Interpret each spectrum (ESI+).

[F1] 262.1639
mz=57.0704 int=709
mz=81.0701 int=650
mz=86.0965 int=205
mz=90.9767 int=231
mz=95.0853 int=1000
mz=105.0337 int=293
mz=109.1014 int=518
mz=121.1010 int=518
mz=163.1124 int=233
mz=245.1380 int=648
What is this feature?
Ion formula C12H24NO5+; adduct and structure open. Observed at 2.3 min.
Peak assignments: 57.0704 = C4H9+; 81.0701 = C6H9+; 95.0853 = C7H11+; 105.0337 = C7H5O+; 109.1014 = C8H13+; 121.1010 = C9H13+; 163.1124 = C11H15O+; 245.1380 = C12H21O5+

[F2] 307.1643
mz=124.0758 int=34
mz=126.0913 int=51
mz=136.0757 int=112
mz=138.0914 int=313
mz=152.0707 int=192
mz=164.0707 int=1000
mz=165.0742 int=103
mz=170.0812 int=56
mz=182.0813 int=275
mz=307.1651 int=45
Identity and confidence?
Ion formula C16H23N2O4+; adduct and structure open. Observed at 2.5 min.
Peak assignments: 126.0913 = C7H12NO+; 136.0757 = C8H10NO+; 138.0914 = C8H12NO+; 152.0707 = C8H10NO2+; 164.0707 = C9H10NO2+; 170.0812 = C8H12NO3+; 182.0813 = C9H12NO3+; 307.1651 = precursor

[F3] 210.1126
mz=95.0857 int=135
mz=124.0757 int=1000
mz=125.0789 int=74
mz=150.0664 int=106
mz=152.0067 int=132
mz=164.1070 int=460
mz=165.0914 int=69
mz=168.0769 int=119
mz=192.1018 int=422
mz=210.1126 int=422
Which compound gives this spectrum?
Ion C11H16NO3+, likely [M+H]+ of C11H15NO3; structure open. Observed at 2.3 min.
Peak assignments: 95.0857 = C7H11+; 124.0757 = C7H10NO+; 164.1070 = C10H14NO+; 165.0914 = C10H13O2+; 192.1018 = C11H14NO2+; 210.1126 = precursor

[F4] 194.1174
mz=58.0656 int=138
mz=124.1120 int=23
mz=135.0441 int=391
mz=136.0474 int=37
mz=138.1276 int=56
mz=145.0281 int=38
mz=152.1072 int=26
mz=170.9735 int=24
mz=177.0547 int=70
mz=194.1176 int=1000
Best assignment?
Ion formula C11H16NO2+; adduct and structure open. Observed at 2.4 min.
Possible structures for C11H16NO2 [M]+ (probability): (4-carboxyphenyl)methyl-trimethylazanium, C[N+](C)(C)Cc1ccc(C(=O)O)cc1 0.15; none of these 0.85
Peak assignments: 58.0656 = C3H8N+; 124.1120 = C8H14N+; 135.0441 = C8H7O2+; 138.1276 = C9H16N+; 152.1072 = C9H14NO+; 194.1176 = precursor

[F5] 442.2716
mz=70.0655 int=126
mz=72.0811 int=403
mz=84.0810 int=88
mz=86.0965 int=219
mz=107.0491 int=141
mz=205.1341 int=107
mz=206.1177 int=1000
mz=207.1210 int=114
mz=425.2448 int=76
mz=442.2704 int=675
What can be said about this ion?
Ion C25H36N3O4+, likely [M+H]+ of C25H35N3O4; structure open. Likely class: Phenols. Observed at 2.3 min.
Possible structures for C25H35N3O4 [M+H]+ (probability): NCCCCN(CCCNC(=O)CCc1ccc(O)cc1)C(=O)CCc1ccc(O)cc1 (in silico) 0.17; O=C(CCc1ccc(O)cc1)NCCCCNCCCNC(=O)CCc1ccc(O)cc1 (in silico) 0.03; none of these 0.80
Peak assignments: 70.0655 = C4H8N+; 72.0811 = C4H10N+; 84.0810 = C5H10N+; 86.0965 = C5H12N+; 107.0491 = C7H7O+; 205.1341 = C12H17N2O+; 206.1177 = C12H16NO2+; 425.2448 = C25H33N2O4+; 442.2704 = precursor

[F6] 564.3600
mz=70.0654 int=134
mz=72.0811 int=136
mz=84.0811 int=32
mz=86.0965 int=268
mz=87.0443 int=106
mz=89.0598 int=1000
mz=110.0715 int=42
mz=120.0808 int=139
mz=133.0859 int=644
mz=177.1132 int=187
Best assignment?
Ion formula C24H54NO13+; adduct and structure open. Observed at 2.4 min.
Peak assignments: 87.0443 = C4H7O2+; 89.0598 = C4H9O2+; 133.0859 = C6H13O3+; 177.1132 = C8H17O4+

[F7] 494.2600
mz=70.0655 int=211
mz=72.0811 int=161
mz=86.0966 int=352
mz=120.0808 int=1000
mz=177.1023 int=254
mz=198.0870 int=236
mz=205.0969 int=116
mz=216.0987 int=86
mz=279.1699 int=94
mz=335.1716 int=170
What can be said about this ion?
Ion C23H36N5O7+, likely [M+H]+ of C23H35N5O7; structure open. Likely class: Polypeptides. Observed at 2.5 min.
Peak assignments: 70.0655 = C4H8N+; 72.0811 = C4H10N+; 86.0966 = C5H12N+; 120.0808 = C8H10N+; 177.1023 = C10H13N2O+; 198.0870 = C8H12N3O3+; 205.0969 = C11H13N2O2+; 216.0987 = C8H14N3O4+; 279.1699 = C15H23N2O3+; 335.1716 = C16H23N4O4+

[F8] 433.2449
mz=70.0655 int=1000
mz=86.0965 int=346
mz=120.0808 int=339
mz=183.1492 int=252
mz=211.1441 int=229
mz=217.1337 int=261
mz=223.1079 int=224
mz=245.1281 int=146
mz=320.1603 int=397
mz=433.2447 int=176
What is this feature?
Ion C22H33N4O5+, likely [M+H]+ of C22H32N4O5; structure open. Observed at 2.5 min.
Possible structures for C22H32N4O5 [M+H]+ (probability): CCC(C)C(N)C(=O)N1CCCC1C(=O)NC(Cc1ccccc1)C(=O)NCC(=O)O (in silico) 0.13; CC(C)CC(N)C(=O)N1CCCC1C(=O)NC(Cc1ccccc1)C(=O)NCC(=O)O (in silico) 0.07; none of these 0.80
Peak assignments: 70.0655 = C4H8N+; 86.0965 = C5H12N+; 120.0808 = C8H10N+; 183.1492 = C10H19N2O+; 211.1441 = C11H19N2O2+; 217.1337 = C13H17N2O+; 223.1079 = C11H15N2O3+; 245.1281 = C14H17N2O2+; 320.1603 = C16H22N3O4+; 433.2447 = precursor

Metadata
Organism: Mus musculus
Mass spectrometer: Q Exactive
Preparation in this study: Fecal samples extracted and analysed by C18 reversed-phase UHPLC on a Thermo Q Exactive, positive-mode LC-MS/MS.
Material: feces
Treatment: control (no sleep disruption)
Time: day 4 of sleep disruption
Medium: high-fat diet
Latitude and longitude as deposited: 42.06 N, 87.67 W
Strain: C57BL/6N
Method: C18 RP UHPLC, Q Exactive, positive mode
Dataset: ONR MouseStudy
Accession: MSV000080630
